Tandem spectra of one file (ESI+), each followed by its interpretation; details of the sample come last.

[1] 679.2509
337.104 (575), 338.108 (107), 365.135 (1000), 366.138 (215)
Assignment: Precursor ion composition C21H48N2O20P+; no structure assigned. Eluted at 1.0 min.
Peak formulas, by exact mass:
- m/z 337.104 C13H22O8P+

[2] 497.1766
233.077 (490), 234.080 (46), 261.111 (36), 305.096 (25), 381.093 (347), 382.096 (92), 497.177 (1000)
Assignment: Likely formula C25H30O9 ([M+Na]+, ion C25H30NaO9+). Eluted at 6.0 min.
Peak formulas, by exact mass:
- m/z 497.177 C25H30NaO9+ precursor
- m/z 381.093 C19H18NaO7+
- m/z 261.111 C15H17O4+
- m/z 233.077 C11H14NaO4+

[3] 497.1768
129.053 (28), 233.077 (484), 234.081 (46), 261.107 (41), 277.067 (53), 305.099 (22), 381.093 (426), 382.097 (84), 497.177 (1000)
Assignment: Likely formula C25H30O9 ([M+Na]+, ion C25H30NaO9+). Eluted at 6.0 min.
Peak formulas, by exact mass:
- m/z 497.177 C25H30NaO9+ precursor
- m/z 381.093 C19H18NaO7+
- m/z 305.099 C14H18NaO6+
- m/z 277.067 C12H14NaO6+
- m/z 233.077 C11H14NaO4+
- m/z 129.053 C6H9O3+

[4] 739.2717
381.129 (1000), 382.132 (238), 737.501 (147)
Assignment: Composition C40H44NaO12+; not identified further. Eluted at 6.2 min.
Peak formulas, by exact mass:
- m/z 381.129 C20H22NaO6+

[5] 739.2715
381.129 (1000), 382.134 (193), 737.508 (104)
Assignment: Composition C40H44NaO12+; not identified further. Eluted at 6.2 min.
Peak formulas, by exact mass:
- m/z 381.129 C20H22NaO6+

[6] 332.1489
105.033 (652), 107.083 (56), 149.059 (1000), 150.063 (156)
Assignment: Best structure, with high confidence: Diethylene glycol dibenzoate, O=C(OCCOCCOC(=O)c1ccccc1)c1ccccc1 (C18H18O5, [M+NH4]+). Likely class: Benzene and substituted derivatives. Eluted at 6.2 min.
Candidates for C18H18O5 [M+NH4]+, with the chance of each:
- 0.93 Diethylene glycol dibenzoate, O=C(OCCOCCOC(=O)c1ccccc1)c1ccccc1
- 0.07 other
Peak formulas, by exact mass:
- m/z 149.059 C9H9O2+ (piece *CCOC(=O)c1ccccc1)
- m/z 105.033 C7H5O+ benzoyl

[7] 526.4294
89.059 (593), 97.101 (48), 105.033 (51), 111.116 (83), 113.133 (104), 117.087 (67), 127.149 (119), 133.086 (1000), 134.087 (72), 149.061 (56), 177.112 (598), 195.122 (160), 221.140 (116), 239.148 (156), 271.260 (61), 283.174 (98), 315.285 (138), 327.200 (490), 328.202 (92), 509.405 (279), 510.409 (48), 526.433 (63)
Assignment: Likely formula C27H56O8 ([M+NH4]+, ion C27H60NO8+). Likely class: Organooxygen compounds. Eluted at 7.5 min.
Candidates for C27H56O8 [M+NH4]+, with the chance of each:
- 0.19 CCCCCCCCCCCCCOCCOCCOCCOCCOCCOCCOCCO
- 0.10 CCCCCCCCCCCC(C)OCCOCCOCCOCCOCCOCCOCCO (in silico)
- 0.71 other
Peak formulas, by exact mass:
- m/z 526.433 C27H60NO8+ precursor
- m/z 509.405 C27H57O8+
- m/z 327.200 C14H31O8+
- m/z 283.174 C12H27O7+
- m/z 239.148 C10H23O6+
- m/z 195.122 C8H19O5+
- m/z 113.133 C8H17+
- m/z 111.116 C8H15+
- m/z 105.033 C7H5O+
- m/z 97.101 C7H13+

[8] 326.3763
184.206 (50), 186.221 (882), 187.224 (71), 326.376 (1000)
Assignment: Didecyl-dimethylammonium, CCCCCCCCCC[N+](C)(C)CCCCCCCCCC or a close isomer (C22H48N, [M]+). Likely class: Organonitrogen compounds. Eluted at 7.7 min.
Candidates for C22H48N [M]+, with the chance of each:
- 0.96 Didecyl-dimethylammonium, CCCCCCCCCC[N+](C)(C)CCCCCCCCCC
- 0.04 other
Peak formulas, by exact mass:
- m/z 326.376 C22H48N+ precursor
- m/z 186.221 C12H28N+
- m/z 184.206 C12H26N+

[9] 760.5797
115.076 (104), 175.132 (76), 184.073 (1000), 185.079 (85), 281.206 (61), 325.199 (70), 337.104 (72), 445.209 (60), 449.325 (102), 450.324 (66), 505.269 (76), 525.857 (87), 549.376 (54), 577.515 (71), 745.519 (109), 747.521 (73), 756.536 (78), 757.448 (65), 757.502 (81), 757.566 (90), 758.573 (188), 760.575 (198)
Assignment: Fragments are those of a phosphatidylcholine. Mass fits PC 34:1, C42H82NO8P, as [M+H]+. Eluted at 9.1 min.
Peak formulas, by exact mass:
- m/z 760.575 C42H83NO8P+ precursor
- m/z 577.515 C37H69O4+
- m/z 337.104 C13H22O8P+
- m/z 325.199 C18H29O5+
- m/z 184.073 C5H15NO4P+
- m/z 175.132 C9H19O3+
- m/z 115.076 C6H11O2+

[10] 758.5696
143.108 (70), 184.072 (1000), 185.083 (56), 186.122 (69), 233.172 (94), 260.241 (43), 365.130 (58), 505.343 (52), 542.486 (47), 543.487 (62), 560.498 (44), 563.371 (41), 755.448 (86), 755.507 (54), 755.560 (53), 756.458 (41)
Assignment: [M+H]+ of PC 34:2, C42H80NO8P (rule-based lipid annotation). Eluted at 9.4 min.
Peak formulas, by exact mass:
- m/z 563.371 C29H56O8P+
- m/z 543.487 C33H68O3P+
- m/z 184.072 C5H15NO4P+

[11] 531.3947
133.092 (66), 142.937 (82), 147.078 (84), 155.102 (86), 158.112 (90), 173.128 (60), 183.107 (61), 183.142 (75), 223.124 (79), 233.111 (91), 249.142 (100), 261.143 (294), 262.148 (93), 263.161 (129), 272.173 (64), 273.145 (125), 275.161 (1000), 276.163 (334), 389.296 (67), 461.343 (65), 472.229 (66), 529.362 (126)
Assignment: Unassigned. Eluted at 10.2 min.

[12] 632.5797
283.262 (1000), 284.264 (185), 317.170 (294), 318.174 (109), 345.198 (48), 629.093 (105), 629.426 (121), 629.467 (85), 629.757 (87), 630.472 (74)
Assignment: Likely formula C37H74O6 ([M+NH4]+, ion C37H78NO6+). Eluted at 11.5 min.
Candidates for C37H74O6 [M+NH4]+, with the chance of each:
- 0.50 CCCCCCCCCCCCCCCC(=O)OCCOCCOCCOCCOCCCCCCCCCCCCC
- 0.50 other
Peak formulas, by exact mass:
- m/z 283.262 C18H35O2+

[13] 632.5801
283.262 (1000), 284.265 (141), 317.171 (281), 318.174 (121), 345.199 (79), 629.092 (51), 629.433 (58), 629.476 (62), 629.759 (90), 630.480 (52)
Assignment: Likely formula C37H74O6 ([M+NH4]+, ion C37H78NO6+). Likely class: Fatty Acyls. Eluted at 11.6 min.
Candidates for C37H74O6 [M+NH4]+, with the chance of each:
- 0.50 CCCCCCCCCCCCCCCC(=O)OCCOCCOCCOCCOCCCCCCCCCCCCC
- 0.50 other
Peak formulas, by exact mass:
- m/z 283.262 C18H35O2+

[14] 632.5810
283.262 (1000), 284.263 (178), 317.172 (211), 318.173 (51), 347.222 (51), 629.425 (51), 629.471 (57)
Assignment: Likely formula C37H74O6 ([M+NH4]+, ion C37H78NO6+). Likely class: Fatty Acyls. Eluted at 11.6 min.
Candidates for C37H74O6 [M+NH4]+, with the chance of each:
- 0.50 CCCCCCCCCCCCCCCC(=O)OCCOCCOCCOCCOCCCCCCCCCCCCC
- 0.50 other
Peak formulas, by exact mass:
- m/z 283.262 C18H35O2+

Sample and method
Species: Homo sapiens
Instrument: maXis
Study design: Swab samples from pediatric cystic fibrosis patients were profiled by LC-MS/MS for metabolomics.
Clinical group: pediatric cystic fibrosis
Method: maXis LC-MS/MS
Data set: Pediatric CF samples
Repository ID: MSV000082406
